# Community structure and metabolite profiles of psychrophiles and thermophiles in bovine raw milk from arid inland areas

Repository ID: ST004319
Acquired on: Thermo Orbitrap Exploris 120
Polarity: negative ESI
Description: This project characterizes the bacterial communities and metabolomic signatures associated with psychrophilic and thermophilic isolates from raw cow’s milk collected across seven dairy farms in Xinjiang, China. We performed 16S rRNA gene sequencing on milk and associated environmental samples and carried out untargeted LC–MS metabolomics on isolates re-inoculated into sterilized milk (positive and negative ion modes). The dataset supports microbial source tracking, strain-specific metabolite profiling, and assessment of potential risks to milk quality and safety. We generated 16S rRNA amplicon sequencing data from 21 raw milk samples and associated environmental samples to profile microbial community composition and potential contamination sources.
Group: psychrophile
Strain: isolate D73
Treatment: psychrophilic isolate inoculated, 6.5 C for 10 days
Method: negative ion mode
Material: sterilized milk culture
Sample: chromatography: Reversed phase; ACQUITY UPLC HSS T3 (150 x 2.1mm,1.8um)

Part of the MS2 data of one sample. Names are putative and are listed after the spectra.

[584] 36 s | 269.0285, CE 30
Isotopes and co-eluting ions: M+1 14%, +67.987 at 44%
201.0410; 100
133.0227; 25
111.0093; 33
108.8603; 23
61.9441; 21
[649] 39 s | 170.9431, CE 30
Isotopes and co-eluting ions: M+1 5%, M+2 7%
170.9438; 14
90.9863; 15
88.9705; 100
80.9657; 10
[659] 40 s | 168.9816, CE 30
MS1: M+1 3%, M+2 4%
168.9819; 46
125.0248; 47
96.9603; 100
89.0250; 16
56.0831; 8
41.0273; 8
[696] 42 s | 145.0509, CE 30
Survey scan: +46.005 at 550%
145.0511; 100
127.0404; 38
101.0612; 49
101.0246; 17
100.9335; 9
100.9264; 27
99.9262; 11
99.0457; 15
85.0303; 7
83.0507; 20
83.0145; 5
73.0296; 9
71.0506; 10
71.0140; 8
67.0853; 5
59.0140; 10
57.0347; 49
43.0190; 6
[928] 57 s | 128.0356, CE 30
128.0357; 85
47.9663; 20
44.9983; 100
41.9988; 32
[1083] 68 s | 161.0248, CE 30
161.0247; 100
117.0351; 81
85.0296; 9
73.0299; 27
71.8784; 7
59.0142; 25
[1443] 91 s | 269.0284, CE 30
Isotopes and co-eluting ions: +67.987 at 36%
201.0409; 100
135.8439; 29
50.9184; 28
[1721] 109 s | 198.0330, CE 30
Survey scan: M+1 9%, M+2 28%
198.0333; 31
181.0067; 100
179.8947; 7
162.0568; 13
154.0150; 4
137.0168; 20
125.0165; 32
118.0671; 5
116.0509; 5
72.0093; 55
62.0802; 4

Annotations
584 (269.0285): The ion is C9H10NaO8-. Another ion of the same compound would help confirm this. Confidence 0.94.
Peak formulas, by exact mass: m/z 201.0410 C8H9O6- loss of CHNaO2 | m/z 111.0093 C5H3O3-
649 (170.9431): C2H3O5S2-; most likely C2H4O5S2 as [M-H]-. No structure assigned.
Structure candidates for C2H4O5S2 [M-H]-, most likely first: 2-sulfosulfanylacetic acid, O=C(O)CSS(=O)(=O)O: 0.14 | O=C(S)C(O)S(=O)(=O)O (in silico): 0.13 | 2-sulfanyl-2-sulfoacetic acid, O=C(O)C(S)S(=O)(=O)O: 0.07 | not listed: 0.66
Peak formulas, by exact mass: m/z 170.9438 C2H3O5S2- (precursor) | m/z 90.9863 C2H3O2S- loss of SO3 | m/z 88.9705 C2HO2S- loss of H2O3S | m/z 80.9657 HO3S- loss of C2H2O2S
659 (168.9816): C3H5O6S-; most likely C3H6O6S as [M-H]-. No structure assigned. Likely class: Organic sulfuric acids and derivatives.
Structure candidates for C3H6O6S [M-H]-, most likely first: 2-O-sulfolactic acid, CC(OS(=O)(=O)O)C(=O)O: 0.34 | Glycerone sulfate, O=C(CO)COS(=O)(=O)O: 0.04 | (1-hydroxy-3-oxopropan-2-yl) hydrogen sulfate, O=CC(CO)OS(=O)(=O)O: 0.04 | not listed: 0.58
Peak formulas, by exact mass: m/z 168.9819 C3H5O6S- (precursor) | m/z 96.9603 HO4S- loss of C3H4O2 | m/z 89.0250 C3H5O3- loss of SO3
696 (145.0509): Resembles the [M-H]- spectrum of 3-Hydroxyglutaric acid (O=C(O)CC(O)CC(=O)O, m/z 147.0299); the precursor differs by +CH2 -O. That gives C6H10O4 ([M-H]-). The formula is firmer than the structure.
Peak formulas, by exact mass: m/z 145.0511 C6H9O4- (precursor) | m/z 127.0404 C6H7O3- loss of H2O | m/z 101.0612 C5H9O2- loss of CO2 | m/z 101.0246 C4H5O3- loss of C2H4O | m/z 99.0457 C5H7O2- loss of CH2O2 | m/z 85.0303 C4H5O2- loss of C2H4O2 | m/z 83.0507 C5H7O- loss of CH2O3 | m/z 59.0140 C2H3O2- loss of C4H6O2 | m/z 57.0347 C3H5O- loss of C3H4O3 | m/z 43.0190 C2H3O-
928 (128.0356): The ion is C5H6NO3-.
Structure candidates for C5H7NO3 [M-H]-, most likely first: dimethadione, CC1(C)OC(=O)N=C1O: 0.30 | Pyroglutamic acid, O=C1CCC(C(=O)O)N1: 0.16 | 3-methyl-4-oxoazetidine-2-carboxylic acid, CC1C(=O)NC1C(=O)O: 0.06 | not listed: 0.48
Peak formulas, by exact mass: m/z 128.0357 C5H6NO3- (precursor) | m/z 44.9983 CHO2- loss of C4H5NO | m/z 41.9988 CNO- loss of C4H6O2
1083 (161.0248): C9H5O3-; most likely C9H6O3 as [M-H]-. No structure assigned.
Structure candidates for C9H6O3 [M-H]-, most likely first: 4-Hydroxycoumarin, O=c1cc(O)c2ccccc2o1: 0.40 | 3-hydroxycumarine, O=c1oc2ccccc2cc1O: 0.11 | 8-oxobicyclo[4.2.0]octa-1(6),2,4-triene-3-carboxylic acid, O=C(O)c1ccc2c(c1)C(=O)C2: 0.06 | not listed: 0.43
Peak formulas, by exact mass: m/z 161.0247 C9H5O3- (precursor) | m/z 117.0351 C8H5O- loss of CO2
1443 (269.0284): The ion is C9H10NaO8-. Another ion of the same compound would help confirm this. Confidence 0.92.
Peak formulas, by exact mass: m/z 201.0409 C8H9O6- loss of CHNaO2
1721 (198.0330): The ion is C9H9ClNO2-. Likely class: Carboxylic acids and derivatives. Confidence 1.00.
Peak formulas, by exact mass: m/z 198.0333 C9H9ClNO2- (precursor) | m/z 181.0067 C9H6ClO2- loss of NH3 | m/z 162.0568 C9H8NO2- loss of HCl | m/z 137.0168 C8H6Cl- loss of CH3NO2 | m/z 125.0165 C7H6Cl- loss of C2H3NO2 | m/z 118.0671 C8H8N- loss of CHClO2 | m/z 116.0509 C8H6N- loss of CH3ClO2 | m/z 72.0093 C2H2NO2-
